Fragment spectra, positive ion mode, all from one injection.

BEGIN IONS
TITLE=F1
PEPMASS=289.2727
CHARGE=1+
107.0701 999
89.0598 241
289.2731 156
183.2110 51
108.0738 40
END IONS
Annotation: C17H37O3+; most likely C17H36O3 as [M+H]+. No structure assigned. It comes off at 7.1 min.
Peak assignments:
  m/z 289.2731 precursor
  m/z 183.2110 C13H27+
  m/z 107.0701 C4H11O3+
Candidates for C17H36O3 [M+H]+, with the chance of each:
  2-(2-tridecoxyethoxy)ethanol, CCCCCCCCCCCCCOCCOCCO: 39%
  2-[2-(11-methyldodecoxy)ethoxy]ethanol, CC(C)CCCCCCCCCCOCCOCCO: 4%
  not listed: 57%

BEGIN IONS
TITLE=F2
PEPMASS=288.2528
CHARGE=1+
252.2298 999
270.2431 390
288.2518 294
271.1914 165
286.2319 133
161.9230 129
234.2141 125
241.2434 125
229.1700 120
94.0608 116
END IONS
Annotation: The ion is C16H34NO3+. It comes off at 4.3 min.
Peak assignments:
  m/z 288.2518 precursor
  m/z 270.2431 C16H32NO2+
  m/z 252.2298 C16H30NO+

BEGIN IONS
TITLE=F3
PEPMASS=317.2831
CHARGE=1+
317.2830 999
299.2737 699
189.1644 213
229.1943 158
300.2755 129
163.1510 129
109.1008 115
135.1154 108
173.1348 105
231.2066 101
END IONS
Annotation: The ion is C22H37O+. It comes off at 8.3 min.
Peak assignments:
  m/z 317.2830 precursor
  m/z 299.2737 C22H35+
  m/z 229.1943 C17H25+
  m/z 189.1644 C14H21+
  m/z 135.1154 C10H15+
  m/z 109.1008 C8H13+

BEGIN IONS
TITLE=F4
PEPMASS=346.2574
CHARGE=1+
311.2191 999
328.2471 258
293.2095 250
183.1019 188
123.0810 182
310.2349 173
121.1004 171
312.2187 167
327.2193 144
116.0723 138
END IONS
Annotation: Tentative composition C18H36NO5+. It comes off at 3.8 min.
Peak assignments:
  m/z 328.2471 C18H34NO4+
  m/z 312.2187 C17H30NO4+
  m/z 311.2191 C18H31O4+
  m/z 310.2349 C18H32NO3+
  m/z 293.2095 C18H29O3+
  m/z 183.1019 C10H15O3+
  m/z 123.0810 C8H11O+
  m/z 121.1004 C9H13+

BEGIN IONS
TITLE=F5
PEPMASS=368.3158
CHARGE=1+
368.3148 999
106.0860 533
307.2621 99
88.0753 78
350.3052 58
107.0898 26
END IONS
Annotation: The ion is C22H42NO3+. Likely class: Fatty Acyls. It comes off at 6.4 min.
Peak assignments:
  m/z 368.3148 precursor
  m/z 350.3052 C22H40NO2+
  m/z 307.2621 C20H35O2+
  m/z 106.0860 C4H12NO2+
  m/z 88.0753 C4H10NO+

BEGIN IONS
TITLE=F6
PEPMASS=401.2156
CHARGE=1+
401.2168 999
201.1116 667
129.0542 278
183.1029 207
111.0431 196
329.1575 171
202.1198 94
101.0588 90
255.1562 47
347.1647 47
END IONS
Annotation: The ion is C20H33O8+. Likely class: Carboxylic acids and derivatives. It comes off at 5.0 min.
Peak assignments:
  m/z 401.2168 precursor
  m/z 329.1575 C16H25O7+
  m/z 201.1116 C10H17O4+
  m/z 129.0542 C6H9O3+
  m/z 111.0431 C6H7O2+
  m/z 101.0588 C5H9O2+

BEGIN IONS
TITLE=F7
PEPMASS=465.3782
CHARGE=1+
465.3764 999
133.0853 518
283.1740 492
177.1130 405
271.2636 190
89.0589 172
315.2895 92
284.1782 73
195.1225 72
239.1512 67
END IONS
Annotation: C25H53O7+; most likely C25H52O7 as [M+H]+. No structure assigned. It comes off at 7.0 min.
Peak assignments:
  m/z 465.3764 precursor
  m/z 315.2895 C19H39O3+
  m/z 283.1740 C12H27O7+
  m/z 271.2636 C17H35O2+
  m/z 195.1225 C8H19O5+
Candidates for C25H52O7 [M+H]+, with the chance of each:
  CCCCCCCCCCCCCOCCOCCOCCOCCOCCOCCO: 34%
  CC(C)CCCCCCCCCCOCCOCCOCCOCCOCCOCCO: 13%
  not listed: 53%

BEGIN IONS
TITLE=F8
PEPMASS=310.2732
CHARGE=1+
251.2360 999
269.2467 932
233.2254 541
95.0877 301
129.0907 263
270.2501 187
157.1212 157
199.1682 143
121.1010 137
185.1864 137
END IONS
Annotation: The ion is C19H36NO2+. It comes off at 7.5 min.
Peak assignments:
  m/z 269.2467 C17H33O2+
  m/z 251.2360 C17H31O+
  m/z 233.2254 C17H29+
  m/z 199.1682 C12H23O2+
  m/z 157.1212 C9H17O2+
  m/z 129.0907 C7H13O2+
  m/z 121.1010 C9H13+

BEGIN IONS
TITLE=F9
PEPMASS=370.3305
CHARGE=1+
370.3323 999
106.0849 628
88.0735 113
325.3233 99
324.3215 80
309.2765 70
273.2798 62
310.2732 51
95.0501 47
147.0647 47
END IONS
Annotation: The ion is C22H44NO3+. It comes off at 6.9 min.
Peak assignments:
  m/z 370.3323 precursor
  m/z 310.2732 C19H36NO2+
  m/z 309.2765 C20H37O2+
  m/z 273.2798 C17H37O2+
  m/z 106.0849 C4H12NO2+
  m/z 95.0501 C6H7O+

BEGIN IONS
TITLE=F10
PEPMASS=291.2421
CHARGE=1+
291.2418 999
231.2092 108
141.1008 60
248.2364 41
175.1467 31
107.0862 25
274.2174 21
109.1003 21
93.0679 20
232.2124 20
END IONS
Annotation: The ion is C18H31N2O+. It comes off at 5.7 min.
Peak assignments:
  m/z 291.2418 precursor
  m/z 274.2174 C18H28NO+
  m/z 248.2364 C17H30N+
  m/z 231.2092 C17H27+
  m/z 175.1467 C13H19+
  m/z 141.1008 C7H13N2O+
  m/z 109.1003 C8H13+
  m/z 107.0862 C8H11+

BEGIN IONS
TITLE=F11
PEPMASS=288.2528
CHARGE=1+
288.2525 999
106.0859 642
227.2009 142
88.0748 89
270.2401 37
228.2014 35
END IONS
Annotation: The ion is C16H34NO3+. Likely class: Fatty Acyls. It comes off at 5.2 min.
Peak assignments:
  m/z 288.2525 precursor
  m/z 270.2401 C16H32NO2+
  m/z 227.2009 C14H27O2+
  m/z 106.0859 C4H12NO2+
  m/z 88.0748 C4H10NO+

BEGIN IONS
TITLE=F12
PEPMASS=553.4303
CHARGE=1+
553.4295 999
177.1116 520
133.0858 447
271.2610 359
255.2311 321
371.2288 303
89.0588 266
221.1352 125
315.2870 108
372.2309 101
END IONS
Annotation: C29H61O9+; most likely C29H60O9 as [M+H]+. No structure assigned. Likely class: Organooxygen compounds. It comes off at 7.0 min.
Peak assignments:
  m/z 553.4295 precursor
  m/z 371.2288 C16H35O9+
  m/z 315.2870 C19H39O3+
  m/z 271.2610 C17H35O2+
  m/z 255.2311 C16H31O2+
  m/z 177.1116 C8H17O4+
  m/z 133.0858 C6H13O3+
  m/z 89.0588 C4H9O2+
Candidates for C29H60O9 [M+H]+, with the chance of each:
  CCCCCCCCCCCCCOCCOCCOCCOCCOCCOCCOCCOCCO: 23%
  not listed: 77%

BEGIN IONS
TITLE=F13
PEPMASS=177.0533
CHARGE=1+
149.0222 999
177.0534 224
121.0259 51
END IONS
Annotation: The ion is C10H9O3+. May be an in-source fragment. It comes off at 4.7 min.
Peak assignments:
  m/z 177.0534 precursor
  m/z 149.0222 C8H5O3+

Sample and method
Source: Homo sapiens
MS platform: maXis
Preparation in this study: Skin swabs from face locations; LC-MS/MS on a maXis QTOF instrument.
Run details: material: facial skin swab; time: day 14, 88 hours after use; treatment: Colgate facial cleanser
Dataset: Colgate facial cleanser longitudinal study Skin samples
